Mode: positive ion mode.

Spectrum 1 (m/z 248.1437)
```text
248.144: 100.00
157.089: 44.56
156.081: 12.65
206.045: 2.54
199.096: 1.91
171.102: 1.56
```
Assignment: The ion is C18H18N+. Estimated probability 0.98. Observed at 398 s.
Annotated peaks: 248.144: C18H18N+ (precursor); 157.089: C11H11N+•; 156.081: C11H10N+

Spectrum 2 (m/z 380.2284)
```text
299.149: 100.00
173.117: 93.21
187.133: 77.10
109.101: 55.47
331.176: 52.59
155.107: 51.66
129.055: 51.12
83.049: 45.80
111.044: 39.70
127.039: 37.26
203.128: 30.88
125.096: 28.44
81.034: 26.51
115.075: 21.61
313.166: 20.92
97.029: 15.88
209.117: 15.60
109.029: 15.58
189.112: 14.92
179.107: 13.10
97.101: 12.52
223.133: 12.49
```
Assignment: C17H34NO8+; most likely C17H30O8 as [M+NH4]+. No structure assigned. Estimated probability 0.98. Observed at 400 s.
Annotated peaks: 331.176: C16H27O7+; 299.149: C15H23O6+; 209.117: C12H17O3+; 203.128: C10H19O4+; 189.112: C9H17O4+; 187.133: C10H19O3+; 179.107: C11H15O2+; 173.117: C9H17O3+; 155.107: C9H15O2+; 129.055: C6H9O3+; 127.039: C6H7O3+; 125.096: C8H13O+; 115.075: C6H11O2+; 111.044: C6H7O2+; 109.101: C8H13+; 109.029: C6H5O2+; 97.101: C7H13+; 97.029: C5H5O2+; 83.049: C5H7O+; 81.034: C5H5O+

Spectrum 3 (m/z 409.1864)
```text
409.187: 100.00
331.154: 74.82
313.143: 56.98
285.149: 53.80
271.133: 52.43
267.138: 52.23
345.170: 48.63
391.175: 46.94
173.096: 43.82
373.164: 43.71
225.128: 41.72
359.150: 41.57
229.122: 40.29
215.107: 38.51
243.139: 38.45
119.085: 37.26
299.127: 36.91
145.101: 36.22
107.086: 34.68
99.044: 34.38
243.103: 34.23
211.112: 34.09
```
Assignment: C21H29O8+; most likely C21H28O8 as [M+H]+. No structure assigned. Estimated probability 0.95. Observed at 404 s.
Annotated peaks: 409.187: C21H29O8+ (precursor); 391.175: C21H27O7+; 373.164: C21H25O6+; 359.150: C20H23O6+; 345.170: C20H25O5+; 331.154: C19H23O5+; 313.143: C19H21O4+; 299.127: C18H19O4+; 285.149: C18H21O3+; 271.133: C17H19O3+; 267.138: C18H19O2+; 243.139: C16H19O2+; 229.122: C15H17O2+; 225.128: C16H17O+; 215.107: C14H15O2+; 211.112: C15H15O+; 173.096: C12H13O+; 145.101: C11H13+; 119.085: C9H11+; 107.086: C8H11+; 99.044: C5H7O2+

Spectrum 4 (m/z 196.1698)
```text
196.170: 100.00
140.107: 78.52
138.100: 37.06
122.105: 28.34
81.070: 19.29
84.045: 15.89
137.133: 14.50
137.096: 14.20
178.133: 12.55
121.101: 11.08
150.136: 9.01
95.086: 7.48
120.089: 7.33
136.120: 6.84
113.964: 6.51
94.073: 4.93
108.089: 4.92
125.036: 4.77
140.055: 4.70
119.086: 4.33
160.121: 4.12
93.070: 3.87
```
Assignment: The ion is C12H22NO+. Estimated probability 0.91. Observed at 409 s.
Annotated peaks: 196.170: C12H22NO+ (precursor); 140.107: C8H14NO+; 137.133: C10H17+; 137.096: C9H13O+; 121.101: C9H13+; 119.086: C9H11+; 95.086: C7H11+; 93.070: C7H9+; 84.045: C4H6NO+; 81.070: C6H9+
Ranked candidates for C12H21NO [M+H]+: Cornifronin A, CCCCC(C)C=C(C)C=CC(N)=O 9%; CCCC=CC=CC(=O)NC(C)CC (in silico) 3%; something else 88%

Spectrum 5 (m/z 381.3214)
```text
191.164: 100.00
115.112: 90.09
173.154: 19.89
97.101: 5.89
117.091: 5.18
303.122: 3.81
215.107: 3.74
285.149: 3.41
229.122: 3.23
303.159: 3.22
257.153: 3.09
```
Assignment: The ion is C20H45O6+. Class: Organooxygen compounds. Estimated probability 0.99. Observed at 415 s.
Annotated peaks: 191.164: C10H23O3+; 173.154: C10H21O2+; 117.091: C6H13O2+; 115.112: C7H15O+; 97.101: C7H13+

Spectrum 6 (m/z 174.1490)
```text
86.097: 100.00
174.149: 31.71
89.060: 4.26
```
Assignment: C9H20NO2+; most likely C9H19NO2 as [M+H]+. No structure assigned. Estimated probability 0.97. Observed at 419 s.
Annotated peaks: 174.149: C9H20NO2+ (precursor); 86.097: C5H12N+

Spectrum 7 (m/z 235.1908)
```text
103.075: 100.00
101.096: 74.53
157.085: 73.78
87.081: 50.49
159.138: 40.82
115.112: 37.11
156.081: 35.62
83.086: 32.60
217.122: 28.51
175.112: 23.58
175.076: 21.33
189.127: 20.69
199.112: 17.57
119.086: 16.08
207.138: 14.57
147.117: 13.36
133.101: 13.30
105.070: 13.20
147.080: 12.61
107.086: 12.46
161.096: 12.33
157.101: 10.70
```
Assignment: C12H27O4+; most likely C12H26O4 as [M+H]+. No structure assigned. Class: Organooxygen compounds. Estimated probability 0.93. Observed at 419 s.
Annotated peaks: 159.138: C9H19O2+; 147.117: C11H15+; 133.101: C10H13+; 119.086: C9H11+; 115.112: C7H15O+; 107.086: C8H11+; 105.070: C8H9+; 103.075: C5H11O2+; 101.096: C6H13O+; 87.081: C5H11O+; 83.086: C6H11+

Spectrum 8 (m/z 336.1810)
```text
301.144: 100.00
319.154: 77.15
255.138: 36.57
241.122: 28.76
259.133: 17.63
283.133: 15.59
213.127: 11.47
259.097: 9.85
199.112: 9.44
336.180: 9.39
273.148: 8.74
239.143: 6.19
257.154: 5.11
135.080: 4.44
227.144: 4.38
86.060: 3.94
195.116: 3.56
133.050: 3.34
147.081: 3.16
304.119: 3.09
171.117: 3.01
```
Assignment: The ion is C18H26NO5+. Estimated probability 1.00. Observed at 422 s.
Annotated peaks: 336.180: C18H26NO5+ (precursor); 319.154: C18H23O5+; 301.144: C18H21O4+; 283.133: C18H19O3+; 273.148: C17H21O3+; 259.133: C16H19O3+; 259.097: C15H15O4+; 257.154: C17H21O2+; 255.138: C17H19O2+; 241.122: C16H17O2+; 239.143: C17H19O+; 227.144: C16H19O+; 213.127: C15H17O+; 199.112: C14H15O+; 135.080: C9H11O+

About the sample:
Source given for the study: environmental samples
MS platform: Q Exactive
Preparation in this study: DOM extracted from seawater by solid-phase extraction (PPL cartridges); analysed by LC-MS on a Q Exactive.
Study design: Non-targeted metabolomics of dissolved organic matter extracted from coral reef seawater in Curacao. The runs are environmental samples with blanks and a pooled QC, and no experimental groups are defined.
Sample: setting: coral reef; extract: solid-phase extraction (PPL); method: Q Exactive LC-MS; material: coral reef seawater dissolved organic matter
Data set: DOM - Curacao Coral Reef
